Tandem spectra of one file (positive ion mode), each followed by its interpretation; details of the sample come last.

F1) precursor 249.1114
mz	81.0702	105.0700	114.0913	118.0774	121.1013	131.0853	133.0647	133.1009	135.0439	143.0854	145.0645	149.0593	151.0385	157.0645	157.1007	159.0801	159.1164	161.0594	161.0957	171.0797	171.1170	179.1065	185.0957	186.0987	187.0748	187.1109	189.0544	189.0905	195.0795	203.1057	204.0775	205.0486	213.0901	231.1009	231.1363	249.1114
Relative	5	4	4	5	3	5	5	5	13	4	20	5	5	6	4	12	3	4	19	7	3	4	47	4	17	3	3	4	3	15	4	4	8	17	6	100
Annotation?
Ion formula C14H17O4+; adduct and structure open. Estimated probability 1.00. RT 475 s.

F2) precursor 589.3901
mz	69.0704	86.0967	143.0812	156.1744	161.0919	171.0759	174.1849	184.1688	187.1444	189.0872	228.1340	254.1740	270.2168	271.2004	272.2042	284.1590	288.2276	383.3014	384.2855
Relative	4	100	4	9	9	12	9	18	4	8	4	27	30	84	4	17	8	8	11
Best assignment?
Ion C27H53N6O8+, likely [M+H]+ of C27H52N6O8; structure open. Estimated probability 0.90. RT 476 s.

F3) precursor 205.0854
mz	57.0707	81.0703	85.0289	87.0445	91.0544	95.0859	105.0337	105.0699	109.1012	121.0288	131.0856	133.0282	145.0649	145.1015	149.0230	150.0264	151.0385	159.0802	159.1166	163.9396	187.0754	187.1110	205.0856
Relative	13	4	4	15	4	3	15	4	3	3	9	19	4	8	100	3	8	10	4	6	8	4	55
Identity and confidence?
Peaks explained: 149.0230 C8H5O3+, 133.0282 C8H5O2+, 87.0445 C4H7O2+. Ion formula C12H13O3+; adduct and structure open. Estimated probability 1.00. RT 477 s.

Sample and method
Organisms in the study include: Bacteria, Fungi
MS platform: Q Exactive Plus
Study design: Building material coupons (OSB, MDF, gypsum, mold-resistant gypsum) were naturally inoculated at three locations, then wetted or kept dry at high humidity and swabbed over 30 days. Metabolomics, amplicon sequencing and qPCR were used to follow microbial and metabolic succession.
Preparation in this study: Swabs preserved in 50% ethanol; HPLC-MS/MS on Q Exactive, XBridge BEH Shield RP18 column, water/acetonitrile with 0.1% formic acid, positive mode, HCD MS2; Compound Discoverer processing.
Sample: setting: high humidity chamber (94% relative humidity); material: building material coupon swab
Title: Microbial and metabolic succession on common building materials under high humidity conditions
